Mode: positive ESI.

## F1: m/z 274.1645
[98.9750,2]
[101.0595,6] <C5H9O2+>
[109.0647,5] <C7H9O+>
[111.0438,9] <C6H7O2+>
[111.0803,16] <C7H11O+>
[113.0595,29] <C6H9O2+>
[151.1122,2]
[165.1266,3]
[169.0853,2]
[169.1223,12] <C10H17O2+>
[170.0025,3]
[175.1121,4] <C12H15O+>
[183.1016,3]
[183.1379,7] <C11H19O2+>
[193.1222,47] <C12H17O2+>
[196.1122,4]
[203.1068,4]
[211.0954,3]
[211.1328,43] <C12H19O3+>
[221.1170,39] <C13H17O3+>
[239.0926,3]
[239.1275,100] <C13H19O4+>
[257.1010,4]
[257.1381,38] <C13H21O5+>
Ion C13H24NO5+, likely [M+NH4]+ of C13H20O5; structure open. Retention time: 1.7 min.
Ranked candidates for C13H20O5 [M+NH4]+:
  0.37 CC1CC(C)(C2OC(=O)C(C)C(O)C2C)OC1=O
  0.08 CC(=O)C1(C)CC2(O)CC(C)(C(C)=O)OC2(C)O1
  0.55 something else

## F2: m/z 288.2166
[100.0754,1]
[106.0860,2] <C4H12NO2+>
[109.1009,1]
[127.1117,5] <C8H15O+>
[144.1018,3] <C7H14NO2+>
[227.2013,1]
[229.1435,30] <C12H21O4+>
[270.2427,1]
[288.2170,100] <precursor>
The ion is C15H30NO4+. Retention time: 2.9 min.

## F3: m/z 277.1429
[149.0232,100] <C8H5O3+>
[161.0596,3]
[175.0752,14] <C11H11O2+>
[203.0702,11] <C12H11O3+>
[221.0807,5] <C12H13O4+>
[277.1421,13] <precursor>
Ion C16H21O4+, likely [M+H]+ of C16H20O4; structure open. Retention time: 3.9 min.

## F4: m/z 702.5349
[131.0701,5] <C6H11O3+>
[133.0858,100] <C6H13O3+>
[175.0964,3]
[177.1120,32] <C8H17O4+>
[221.1381,6] <C10H21O5+>
[265.1642,2]
[459.2798,2]
[503.3052,11] <C22H47O12+>
Ion C35H76NO12+, likely [M+NH4]+ of C35H72O12; structure open. Retention time: 7.3 min.
Ranked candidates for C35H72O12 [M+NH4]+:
  0.26 CCCCCCCCCCCCCOCCOCCOCCOCCOCCOCCOCCOCCOCCOCCOCCO
  0.11 CC(C)CCCCCCCCCCOCCOCCOCCOCCOCCOCCOCCOCCOCCOCCOCCO
  0.63 something else

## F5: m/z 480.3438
[104.1068,23] <C5H14NO+>
[124.9997,2] <C2H6O4P+>
[181.0259,6] <C5H10O5P+>
[184.0732,8] <C5H15NO4P+>
[240.0994,10] <C8H19NO5P+>
[339.2891,2] <C21H39O3+>
[480.3443,100] <precursor>
Ion C24H51NO6P+, likely [M+H]+ of C24H50NO6P; structure open. Retention time: 8.2 min.

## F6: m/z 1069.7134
[104.1068,48] <C5H14NO+>
[146.9817,4]
[341.3049,3]
[487.2788,100]
[546.3529,38]
The ion is C52H108N2NaO14P2+. Retention time: 9.2 min.

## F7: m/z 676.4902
[95.0852,8] <C7H11+>
[97.1009,5] <C7H13+>
[109.1010,9] <C8H13+>
[111.1166,3]
[121.1010,5] <C9H13+>
[123.1167,4] <C9H15+>
[135.1167,5] <C10H15+>
[191.1794,5] <C14H23+>
[209.1899,10] <C14H25O+>
[252.2321,5] <C16H30NO+>
[253.2525,6] <C17H33O+>
[283.2265,4]
[327.2890,4]
[535.4715,100] <C34H63O4+>
[536.4751,33]
phosphatidylethanolamine; PE 31:1; C36H70NO8P; [M+H]+. Retention time: 18.0 min.

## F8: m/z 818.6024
[184.0729,100] <C5H15NO4P+>
[508.4178,3]
[550.3603,16]
[633.6736,3]
[676.6122,3]
[677.7155,3]
[758.6324,10]
[759.6245,22]
ether phosphatidylcholine; PC O-40:7; C48H84NO7P; [M+H]+. Retention time: 21.2 min.

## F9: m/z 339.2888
[93.0695,2] <C7H9+>
[95.0852,11] <C7H11+>
[97.0643,2] <C6H9O+>
[97.1008,9] <C7H13+>
[107.0852,3] <C8H11+>
[109.1009,8] <C8H13+>
[111.0803,2] <C7H11O+>
[111.1166,4] <C8H15+>
[115.0753,1]
[121.1011,10] <C9H13+>
[123.1166,4] <C9H15+>
[125.0960,2] <C8H13O+>
[125.1322,1] <C9H17+>
[135.1167,10] <C10H15+>
[137.1326,1] <C10H17+>
[139.1118,2] <C9H15O+>
[149.1323,6] <C11H17+>
[151.1479,2] <C11H19+>
[153.1272,1] <C10H17O+>
[163.1479,2] <C12H19+>
[165.1640,1] <C12H21+>
[167.1432,1] <C11H19O+>
[177.1639,1] <C13H21+>
[191.1791,1] <C14H23+>
[247.2416,4] <C18H31+>
[265.2524,5] <C18H33O+>
[279.1206,1]
[339.2887,100] <precursor>
Lipid MG 18:1 (C21H40O4, [M+H-H2O]+), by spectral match. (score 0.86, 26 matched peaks). Retention time: 22.6 min.

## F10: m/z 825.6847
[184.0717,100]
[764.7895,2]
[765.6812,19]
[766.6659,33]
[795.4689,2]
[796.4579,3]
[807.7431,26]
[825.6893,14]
Level 4: C48H94N2O6P+. Retention time: 22.8 min.

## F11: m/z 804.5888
[91.0538,5] <C7H7+>
[93.0695,4] <C7H9+>
[95.0851,4]
[107.0852,3]
[117.0697,3]
[119.0853,5] <C9H11+>
[120.9658,3]
[121.1010,3]
[124.9997,3]
[131.0855,4]
[133.1010,3]
[145.1010,3]
[159.1166,2]
[164.0082,4]
[184.0731,100] <C5H15NO4P+>
[185.0768,12]
[186.0776,3]
[322.3464,10] <C22H44N+>
[385.2734,65] <C25H37O3+>
[420.3232,17] <C22H47NO4P+>
[662.5554,2]
[760.5320,3]
The ion is C47H83NO7P+. Class: Glycerophospholipids. Retention time: 22.9 min.

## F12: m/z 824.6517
[184.0744,100]
[763.8318,8]
[764.6917,47]
[765.6394,19] <C46H88NO5P+•>
Level 3: PC O-40:4 | C48H90NO7P | [M+H]+. Retention time: 23.0 min.

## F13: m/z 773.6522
[121.1010,3]
[135.1167,3]
[184.0732,10] <C5H15NO4P+>
[264.2682,53] <C18H34N+>
[368.3882,2]
[392.3885,22] <C26H50NO+>
[614.6227,100] <C42H80NO+>
[632.6335,52] <C42H82NO2+>
The ion is C44H90N2O6P+. Class: Organic phosphoric acids and derivatives. Retention time: 24.4 min.

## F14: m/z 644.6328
[264.2684,3]
[266.2842,12] <C18H36N+>
[278.2841,100] <C19H36N+>
[296.2946,20] <C19H38NO+>
[626.6237,2]
The ion is C43H82NO2+. Retention time: 24.8 min.

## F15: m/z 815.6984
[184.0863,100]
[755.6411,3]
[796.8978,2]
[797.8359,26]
The ion is C47H96N2O6P+. Retention time: 24.8 min.

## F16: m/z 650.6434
[95.0853,3]
[97.1009,2]
[109.1010,3]
[264.2684,8] <C18H34N+>
[265.2525,4]
[266.2841,21] <C18H36N+>
[268.2997,5] <C18H38N+>
[282.2789,8] <C18H36NO+>
[284.2947,40] <C18H38NO+>
[300.2896,12] <C18H38NO2+>
[302.3053,8] <C18H40NO2+>
[349.3463,2]
[366.3731,3]
[368.3884,4] <C24H50NO+>
[614.6235,8] <C42H80NO+>
[632.6340,100] <C42H82NO2+>
[650.6439,30] <precursor>
The ion is C42H84NO3+. Class: Sphingolipids. Retention time: 24.8 min.

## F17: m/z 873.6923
[93.0696,1] <C7H9+>
[95.0853,1] <C7H11+>
[107.0856,1] <C8H11+>
[109.1010,1] <C8H13+>
[121.1012,1] <C9H13+>
[123.1167,1] <C9H15+>
[133.1010,1] <C10H13+>
[135.1167,1] <C10H15+>
[237.2214,1] <C16H29O+>
[263.2368,1] <C18H31O+>
[301.2135,1] <C18H30NaO2+>
[303.2295,1] <C18H32NaO2+>
[571.4719,10] <C37H63O4+>
[572.4746,1]
[573.4871,8]
[574.4890,1]
[591.4393,1]
[593.4541,14]
[594.4584,2]
[595.4696,10]
[596.4743,1]
[597.4875,7] <C39H65O4+>
[598.4913,1]
[599.5037,2] <C39H67O4+>
[619.4698,10]
[620.4709,1]
[621.4850,3]
[873.6927,100] <precursor>
Ion C55H94NaO6+, likely [M+Na]+ of C55H94O6; structure open. Retention time: 26.5 min.

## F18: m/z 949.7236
[91.0539,1] <C7H7+>
[93.0695,1] <C7H9+>
[95.0852,2] <C7H11+>
[105.0697,1] <C8H9+>
[109.1011,2] <C8H13+>
[119.0853,1] <C9H11+>
[121.1012,2] <C9H13+>
[133.1009,1] <C10H13+>
[135.1167,1] <C10H15+>
[263.2371,2] <C18H31O+>
[327.2288,1] <C20H32NaO2+>
[337.2736,3] <C21H37O3+>
[351.2292,5] <C22H32NaO2+>
[599.5034,10] <C39H67O4+>
[600.5079,2]
[621.4851,12]
[622.4897,3]
[623.5035,5] <C41H67O4+>
[645.4851,15]
[646.4896,3]
[647.5023,8]
[648.5076,2]
[649.5182,2]
[667.4688,4]
[669.4845,19]
[670.4896,4]
[671.5013,4]
[949.7250,100] <precursor>
Best ion formula, uncertain: C61H98NaO6+. Retention time: 26.6 min.

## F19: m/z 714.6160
[95.0853,8] <C7H11+>
[106.9687,5]
[109.1008,10] <C8H13+>
[121.0996,6]
[135.1165,9] <C10H15+>
[147.1162,19] <C11H15+>
[149.1318,8] <C11H17+>
[161.1327,25] <C12H17+>
[175.1497,7]
[175.8701,5]
[215.1797,9] <C16H23+>
[227.9967,5]
[243.2088,8]
[369.3512,100] <C27H45+>
[403.8508,5]
[418.1868,5]
[547.5872,5]
[563.2573,7]
[626.2750,7]
cholesteryl ester; CE 22:6; C49H76O2; [M+NH4]+. Retention time: 27.9 min.

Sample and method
Organism or sample type: Homo sapiens
Mass spectrometer: LTQ Velos ETD
Sample: material: blood plasma; clinical group: reference population, no known metabolic disease; method: LC-MS/MS lipidomics positive mode
Project: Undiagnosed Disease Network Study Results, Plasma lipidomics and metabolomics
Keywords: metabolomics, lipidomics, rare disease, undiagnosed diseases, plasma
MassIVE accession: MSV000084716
